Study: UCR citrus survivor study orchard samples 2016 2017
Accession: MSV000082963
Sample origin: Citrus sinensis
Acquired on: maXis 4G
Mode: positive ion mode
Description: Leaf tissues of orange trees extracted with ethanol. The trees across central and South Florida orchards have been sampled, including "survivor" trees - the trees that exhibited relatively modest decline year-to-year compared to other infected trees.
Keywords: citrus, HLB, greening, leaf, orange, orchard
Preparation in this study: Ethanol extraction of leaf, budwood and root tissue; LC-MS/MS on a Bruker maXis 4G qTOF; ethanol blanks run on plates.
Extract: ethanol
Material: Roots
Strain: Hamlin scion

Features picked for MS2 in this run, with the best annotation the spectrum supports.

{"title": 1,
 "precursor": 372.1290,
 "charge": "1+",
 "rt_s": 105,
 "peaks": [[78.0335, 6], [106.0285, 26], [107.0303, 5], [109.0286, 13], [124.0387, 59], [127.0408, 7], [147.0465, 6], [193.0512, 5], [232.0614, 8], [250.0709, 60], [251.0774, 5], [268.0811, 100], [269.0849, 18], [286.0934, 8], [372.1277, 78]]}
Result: C16H22NO9+; most likely C16H21NO9 as [M+H]+. No structure assigned.
Candidates for C16H21NO9 [M+H]+, with the chance of each: 13% CC(C)(OC1OC(COC(=O)c2cccnc2)C(O)C(O)C1O)C(=O)O (in silico); 87% none of these
Peak assignments: 78.0335 C5H4N+; 106.0285 C6H4NO+; 109.0286 C6H5O2+; 124.0387 C6H6NO2+; 250.0709 C12H12NO5+; 268.0811 C12H14NO6+; 286.0934 C12H16NO7+ loss of C4H6O2; 372.1277 C16H22NO9+ (precursor)

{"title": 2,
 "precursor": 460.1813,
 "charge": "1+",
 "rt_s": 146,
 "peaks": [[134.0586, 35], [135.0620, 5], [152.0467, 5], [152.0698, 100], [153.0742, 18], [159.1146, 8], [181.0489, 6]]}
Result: C20H30NO11+; most likely C20H29NO11 as [M+H]+. No structure assigned.
Peak assignments: 134.0586 C8H8NO+; 152.0698 C8H10NO2+; 181.0489 C9H9O4+

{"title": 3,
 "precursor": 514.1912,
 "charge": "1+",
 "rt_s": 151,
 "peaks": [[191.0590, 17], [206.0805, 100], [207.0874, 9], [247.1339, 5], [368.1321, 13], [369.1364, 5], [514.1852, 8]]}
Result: C23H32NO12+; most likely C23H31NO12 as [M+H]+. No structure assigned.
Candidates for C23H31NO12 [M+H]+, with the chance of each: 14% COc1cc(=O)n(C)c2c(OC3OC(COC4OC(C)C(O)C(O)C4O)C(O)C(O)C3O)cccc12 (in silico); 86% none of these
Peak assignments: 206.0805 C11H12NO3+; 207.0874 C8H15O6+; 247.1339 C15H19O3+; 368.1321 C17H22NO8+; 514.1852 C23H32NO12+ (precursor)

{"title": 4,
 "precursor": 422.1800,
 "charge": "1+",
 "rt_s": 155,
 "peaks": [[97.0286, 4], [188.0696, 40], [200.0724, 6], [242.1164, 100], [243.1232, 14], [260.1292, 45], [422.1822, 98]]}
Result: C21H28NO8+; most likely C21H27NO8 as [M+H]+. No structure assigned. Class: Quinolines and derivatives.
Peak assignments: 97.0286 C5H5O2+; 188.0696 C11H10NO2+; 242.1164 C15H16NO2+; 243.1232 C12H19O5+; 260.1292 C15H18NO3+; 422.1822 C21H28NO8+ (precursor)

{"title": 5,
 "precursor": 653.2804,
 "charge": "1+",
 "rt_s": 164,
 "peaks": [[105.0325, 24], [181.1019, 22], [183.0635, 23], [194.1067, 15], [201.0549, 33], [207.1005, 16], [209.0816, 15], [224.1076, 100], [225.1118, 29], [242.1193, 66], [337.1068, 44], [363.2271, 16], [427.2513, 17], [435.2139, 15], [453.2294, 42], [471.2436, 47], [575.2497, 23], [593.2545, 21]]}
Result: Ion C36H40F3N2O6+; neutral C36H39F3N2O6, RDBE 17; structure open.
Peak assignments: 105.0325 C7H5O+

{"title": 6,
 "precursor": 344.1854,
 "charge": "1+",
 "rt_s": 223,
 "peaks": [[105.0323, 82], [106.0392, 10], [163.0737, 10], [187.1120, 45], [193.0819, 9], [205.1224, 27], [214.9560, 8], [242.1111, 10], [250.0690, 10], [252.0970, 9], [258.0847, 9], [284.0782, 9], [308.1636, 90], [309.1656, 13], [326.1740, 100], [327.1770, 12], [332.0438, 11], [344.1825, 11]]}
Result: Ion formula C20H26NO4+; adduct and structure open. Class: Benzene and substituted derivatives.
Peak assignments: 105.0323 C7H5O+; 163.0737 C10H11O2+; 187.1120 C13H15O+; 205.1224 C13H17O2+; 308.1636 C20H22NO2+ loss of 2 H2O; 326.1740 C20H24NO3+ loss of H2O; 344.1825 C20H26NO4+ (precursor)

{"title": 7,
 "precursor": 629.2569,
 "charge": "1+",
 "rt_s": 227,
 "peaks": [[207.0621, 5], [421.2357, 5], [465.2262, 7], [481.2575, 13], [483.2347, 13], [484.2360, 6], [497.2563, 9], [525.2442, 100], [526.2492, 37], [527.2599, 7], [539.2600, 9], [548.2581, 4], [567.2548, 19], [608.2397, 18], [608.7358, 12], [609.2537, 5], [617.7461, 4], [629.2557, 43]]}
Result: C31H42NaO12+; most likely C31H42O12 as [M+Na]+. No structure assigned.
Peak assignments: 207.0621 C9H12NaO4+; 497.2563 C29H37O7+; 567.2548 C30H40NaO9+ loss of CH2O3; 629.2557 C31H42NaO12+ (precursor)

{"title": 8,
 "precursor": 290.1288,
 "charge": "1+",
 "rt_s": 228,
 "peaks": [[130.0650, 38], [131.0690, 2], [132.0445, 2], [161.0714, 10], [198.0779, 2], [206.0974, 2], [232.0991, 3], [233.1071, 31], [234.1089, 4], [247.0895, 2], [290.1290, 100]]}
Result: C18H16N3O+; most likely C18H15N3O as [M+H]+. No structure assigned.
Peak assignments: 130.0650 C9H8N+; 132.0445 C8H6NO+; 161.0714 C9H9N2O+; 206.0974 C15H12N+ loss of C3H4N2O; 233.1071 C16H13N2+ loss of C2H3NO; 290.1290 C18H16N3O+ (precursor)

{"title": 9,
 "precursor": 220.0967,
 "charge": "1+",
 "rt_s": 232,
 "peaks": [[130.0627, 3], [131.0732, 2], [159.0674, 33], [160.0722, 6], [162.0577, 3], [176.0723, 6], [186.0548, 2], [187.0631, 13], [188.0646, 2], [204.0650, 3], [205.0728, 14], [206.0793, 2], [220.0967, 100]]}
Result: Ion formula C12H14NO3+; adduct and structure open.
Peak assignments: 186.0548 C11H8NO2+ loss of CH6O; 204.0650 C11H10NO3+ loss of CH4; 206.0793 C11H12NO3+ loss of CH2; 220.0967 C12H14NO3+ (precursor)

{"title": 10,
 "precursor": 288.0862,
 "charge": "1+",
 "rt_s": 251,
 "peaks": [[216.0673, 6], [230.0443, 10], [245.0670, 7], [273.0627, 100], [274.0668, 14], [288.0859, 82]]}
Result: C15H14NO5+; most likely C15H13NO5 as [M+H]+. No structure assigned.
Peak assignments: 230.0443 C12H8NO4+ loss of C3H6O; 288.0859 C15H14NO5+ (precursor)

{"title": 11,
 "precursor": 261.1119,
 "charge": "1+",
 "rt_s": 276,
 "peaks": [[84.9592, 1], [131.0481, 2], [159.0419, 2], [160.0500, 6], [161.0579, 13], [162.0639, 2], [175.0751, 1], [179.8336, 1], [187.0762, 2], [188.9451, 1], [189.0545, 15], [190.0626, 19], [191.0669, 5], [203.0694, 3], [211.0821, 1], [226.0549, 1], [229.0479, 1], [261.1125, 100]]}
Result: Ion formula C15H17O4+; adduct and structure open.
Peak assignments: 131.0481 C9H7O+; 161.0579 C10H9O2+; 175.0751 C11H11O2+ loss of C4H6O2; 187.0762 C12H11O2+ loss of C3H6O2; 189.0545 C11H9O3+ loss of C4H8O; 203.0694 C12H11O3+ loss of C3H6O; 261.1125 C15H17O4+ (precursor)

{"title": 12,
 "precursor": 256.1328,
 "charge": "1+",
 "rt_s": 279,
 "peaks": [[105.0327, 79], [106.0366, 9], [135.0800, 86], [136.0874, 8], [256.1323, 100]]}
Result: Ion formula C16H18NO2+; adduct and structure open. Class: Benzene and substituted derivatives.
Peak assignments: 105.0327 C7H5O+; 135.0800 C9H11O+; 256.1323 C16H18NO2+ (precursor)

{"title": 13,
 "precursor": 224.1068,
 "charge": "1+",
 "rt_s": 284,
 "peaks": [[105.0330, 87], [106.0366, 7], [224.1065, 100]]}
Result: Ion formula C15H14NO+; adduct and structure open.
Peak assignments: 105.0330 C7H5O+; 224.1065 C15H14NO+ (precursor)

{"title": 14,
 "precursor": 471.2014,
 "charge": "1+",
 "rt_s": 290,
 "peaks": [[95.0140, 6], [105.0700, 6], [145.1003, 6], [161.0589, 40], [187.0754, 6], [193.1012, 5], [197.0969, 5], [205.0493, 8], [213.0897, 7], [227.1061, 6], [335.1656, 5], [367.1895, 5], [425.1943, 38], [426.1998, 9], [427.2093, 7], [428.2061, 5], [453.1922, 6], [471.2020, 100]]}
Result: Ion formula C26H31O8+; adduct and structure open.
Peak assignments: 105.0700 C8H9+; 145.1003 C11H13+; 161.0589 C10H9O2+; 187.0754 C12H11O2+; 193.1012 C15H13+; 197.0969 C14H13O+; 205.0493 C11H9O4+; 213.0897 C14H13O2+; 227.1061 C15H15O2+; 335.1656 C22H23O3+; 367.1895 C23H27O4+; 425.1943 C25H29O6+ loss of CH2O2; 427.2093 C25H31O6+ loss of CO2; 453.1922 C26H29O7+ loss of H2O; 471.2020 C26H31O8+ (precursor)

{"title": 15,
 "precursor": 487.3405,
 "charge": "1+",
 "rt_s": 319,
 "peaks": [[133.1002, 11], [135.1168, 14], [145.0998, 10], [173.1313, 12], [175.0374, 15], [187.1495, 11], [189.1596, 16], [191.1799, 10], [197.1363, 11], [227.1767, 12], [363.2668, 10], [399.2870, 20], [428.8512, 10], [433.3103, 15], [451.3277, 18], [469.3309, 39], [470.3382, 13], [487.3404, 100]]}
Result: Ion formula C30H47O5+; adduct and structure open.
Peak assignments: 133.1002 C10H13+; 135.1168 C10H15+; 145.0998 C11H13+; 173.1313 C13H17+; 175.0374 C10H7O3+; 191.1799 C14H23+; 227.1767 C17H23+; 399.2870 C26H39O3+ loss of C4H8O2; 433.3103 C30H41O2+ loss of 3 H2O; 469.3309 C30H45O4+ loss of H2O; 487.3404 C30H47O5+ (precursor)

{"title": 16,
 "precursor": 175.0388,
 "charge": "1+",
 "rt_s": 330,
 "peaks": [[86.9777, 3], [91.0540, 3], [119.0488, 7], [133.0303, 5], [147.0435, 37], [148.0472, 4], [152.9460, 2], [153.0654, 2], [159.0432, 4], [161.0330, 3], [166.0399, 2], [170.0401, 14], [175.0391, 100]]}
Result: Ion formula C10H7O3+; adduct and structure open.
Peak assignments: 91.0540 C7H7+ loss of C3O3; 119.0488 C8H7O+ loss of C2O2; 147.0435 C9H7O2+ loss of CO; 175.0391 C10H7O3+ (precursor)

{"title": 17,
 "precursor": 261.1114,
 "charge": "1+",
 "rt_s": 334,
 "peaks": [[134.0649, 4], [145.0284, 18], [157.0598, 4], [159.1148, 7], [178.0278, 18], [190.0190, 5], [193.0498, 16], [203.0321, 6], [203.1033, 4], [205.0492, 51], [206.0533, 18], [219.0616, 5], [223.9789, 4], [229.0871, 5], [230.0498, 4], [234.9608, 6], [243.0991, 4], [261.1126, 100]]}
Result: Ion formula C15H17O4+; adduct and structure open.
Peak assignments: 145.0284 C9H5O2+; 193.0498 C10H9O4+ loss of C5H8; 203.0321 C11H7O4+ loss of C4H10; 205.0492 C11H9O4+ loss of C4H8; 229.0871 C14H13O3+ loss of CH4O; 243.0991 C15H15O3+ loss of H2O; 261.1126 C15H17O4+ (precursor)

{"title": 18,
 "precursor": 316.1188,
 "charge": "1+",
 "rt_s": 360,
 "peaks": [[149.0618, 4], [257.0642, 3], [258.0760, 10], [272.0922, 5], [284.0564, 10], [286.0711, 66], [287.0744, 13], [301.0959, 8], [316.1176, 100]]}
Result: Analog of buxifoliadine-H (COc1c(O)ccc2c(=O)c3c(O)cc(O)c(OC)c3n(C)c12); mass difference -1.9793, +CH2 -O. Likely C17H17NO5, observed as [M+H]+. The link is tentative.
Peak assignments: 258.0760 C14H12NO4+ loss of C3H6O; 272.0922 C15H14NO4+ loss of C2H4O; 286.0711 C15H12NO5+ loss of C2H6; 316.1176 C17H18NO5+ (precursor)

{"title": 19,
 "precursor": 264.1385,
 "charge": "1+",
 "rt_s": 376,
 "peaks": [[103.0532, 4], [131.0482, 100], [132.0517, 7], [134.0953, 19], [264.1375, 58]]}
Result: C18H18NO+; most likely C18H17NO as [M+H]+. No structure assigned.
Candidates for C18H17NO [M+H]+, with the chance of each: 49% N-methyl-3-phenyl-N-[(Z)-2-phenylethenyl]prop-2-enamide, CN(C=Cc1ccccc1)C(=O)C=Cc1ccccc1; 51% none of these
Peak assignments: 103.0532 C8H7+; 131.0482 C9H7O+; 134.0953 C9H12N+; 264.1375 C18H18NO+ (precursor)

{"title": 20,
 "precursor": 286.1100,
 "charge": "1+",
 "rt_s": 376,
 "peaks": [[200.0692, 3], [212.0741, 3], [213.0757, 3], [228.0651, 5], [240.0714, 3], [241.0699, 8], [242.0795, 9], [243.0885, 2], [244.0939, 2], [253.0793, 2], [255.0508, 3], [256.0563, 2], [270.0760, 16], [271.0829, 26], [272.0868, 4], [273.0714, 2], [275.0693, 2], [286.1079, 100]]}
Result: C16H16NO4+; most likely C16H15NO4 as [M+H]+. No structure assigned.
Peak assignments: 200.0692 C12H10NO2+ loss of C4H6O2; 228.0651 C13H10NO3+ loss of C3H6O; 242.0795 C14H12NO3+ loss of C2H4O; 244.0939 C14H14NO3+ loss of C2H2O; 270.0760 C15H12NO4+ loss of CH4; 286.1079 C16H16NO4+ (precursor)

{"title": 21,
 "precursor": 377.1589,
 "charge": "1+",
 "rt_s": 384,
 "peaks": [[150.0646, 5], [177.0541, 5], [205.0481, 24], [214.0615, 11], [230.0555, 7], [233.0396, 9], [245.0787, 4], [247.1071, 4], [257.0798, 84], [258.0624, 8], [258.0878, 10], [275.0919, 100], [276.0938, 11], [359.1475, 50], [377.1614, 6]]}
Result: C20H25O7+; most likely C20H24O7 as [M+H]+. No structure assigned. Class: Coumarins and derivatives.
Peak assignments: 177.0541 C10H9O3+; 205.0481 C11H9O4+; 245.0787 C14H13O4+; 257.0798 C15H13O4+; 275.0919 C15H15O5+; 359.1475 C20H23O6+ loss of H2O; 377.1614 C20H25O7+ (precursor)

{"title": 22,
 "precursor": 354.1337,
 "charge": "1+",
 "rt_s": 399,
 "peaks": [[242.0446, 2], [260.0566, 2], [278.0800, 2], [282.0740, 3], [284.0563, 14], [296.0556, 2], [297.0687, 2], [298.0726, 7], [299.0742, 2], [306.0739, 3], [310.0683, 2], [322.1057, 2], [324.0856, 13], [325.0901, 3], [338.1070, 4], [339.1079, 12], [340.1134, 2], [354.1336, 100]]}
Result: Ion formula C20H20NO5+; adduct and structure open.
Peak assignments: 242.0446 C13H8NO4+; 260.0566 C13H10NO5+ loss of C7H10; 278.0800 C17H12NO3+ loss of C3H8O2; 282.0740 C16H12NO4+ loss of C4H8O; 284.0563 C15H10NO5+ loss of C5H10; 296.0556 C16H10NO5+ loss of C4H10; 298.0726 C16H12NO5+ loss of C4H8; 306.0739 C18H12NO4+ loss of C2H8O; 310.0683 C17H12NO5+ loss of C3H8; 322.1057 C19H16NO4+ loss of CH4O; 324.0856 C18H14NO5+ loss of C2H6; 354.1336 C20H20NO5+ (precursor)

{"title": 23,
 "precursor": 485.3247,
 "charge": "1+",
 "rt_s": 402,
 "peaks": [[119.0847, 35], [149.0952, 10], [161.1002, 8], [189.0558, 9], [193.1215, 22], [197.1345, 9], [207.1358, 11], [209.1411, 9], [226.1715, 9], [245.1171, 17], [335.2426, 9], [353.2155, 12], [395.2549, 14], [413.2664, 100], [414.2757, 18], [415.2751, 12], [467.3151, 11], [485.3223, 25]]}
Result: Ion formula C30H45O5+; adduct and structure open.
Peak assignments: 119.0847 C9H11+; 149.0952 C10H13O+; 193.1215 C12H17O2+; 207.1358 C13H19O2+; 245.1171 C15H17O3+; 395.2549 C26H35O3+ loss of C4H10O2; 413.2664 C26H37O4+ loss of C4H8O; 467.3151 C30H43O4+ loss of H2O; 485.3223 C30H45O5+ (precursor)

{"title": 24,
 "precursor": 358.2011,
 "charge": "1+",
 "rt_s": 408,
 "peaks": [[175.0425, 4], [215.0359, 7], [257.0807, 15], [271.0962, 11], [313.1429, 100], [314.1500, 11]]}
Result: Ion formula C21H28NO4+; adduct and structure open.
Peak assignments: 257.0807 C15H13O4+; 271.0962 C16H15O4+ loss of C5H13N; 313.1429 C19H21O4+ loss of C2H7N

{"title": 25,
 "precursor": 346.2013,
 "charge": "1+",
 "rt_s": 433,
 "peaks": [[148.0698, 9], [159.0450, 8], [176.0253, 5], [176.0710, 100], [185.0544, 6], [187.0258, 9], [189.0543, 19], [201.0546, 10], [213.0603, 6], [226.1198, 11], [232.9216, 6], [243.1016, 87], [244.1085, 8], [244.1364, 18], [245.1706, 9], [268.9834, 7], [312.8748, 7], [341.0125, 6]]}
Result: Ion formula C20H28NO4+; adduct and structure open.
Peak assignments: 159.0450 C10H7O2+; 176.0710 C10H10NO2+; 189.0543 C11H9O3+; 201.0546 C12H9O3+; 243.1016 C15H15O3+

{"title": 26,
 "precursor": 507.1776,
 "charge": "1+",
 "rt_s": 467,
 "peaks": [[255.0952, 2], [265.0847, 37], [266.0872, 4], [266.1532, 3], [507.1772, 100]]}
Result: Ion formula C30H28NaO6+; adduct and structure open. Class: Coumarins and derivatives. Another ion of the same compound would help confirm this.

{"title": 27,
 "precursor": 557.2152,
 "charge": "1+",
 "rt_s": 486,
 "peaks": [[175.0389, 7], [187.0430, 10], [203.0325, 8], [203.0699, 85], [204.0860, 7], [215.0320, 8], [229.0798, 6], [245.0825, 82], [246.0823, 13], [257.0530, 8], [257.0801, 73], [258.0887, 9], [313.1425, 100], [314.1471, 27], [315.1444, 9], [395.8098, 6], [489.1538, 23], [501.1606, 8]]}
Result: C33H33O8+; most likely C33H32O8 as [M+H]+. No structure assigned. Class: Coumarins and derivatives.
Candidates for C33H32O8 [M+H]+, with the chance of each: 18% C=CC(C)(C)c1c2c(c(OC3c4c(ccc5ccc(=O)oc45)OC(C)(C)C3O)c3ccc(=O)oc13)C=CC(C)(C)O2; 82% none of these
Peak assignments: 175.0389 C10H7O3+; 187.0430 C4H11O8+; 203.0325 C11H7O4+; 203.0699 C12H11O3+; 215.0320 C12H7O4+; 257.0801 C15H13O4+; 313.1425 C19H21O4+; 315.1444 C15H23O7+; 489.1538 C28H25O8+ loss of C5H8
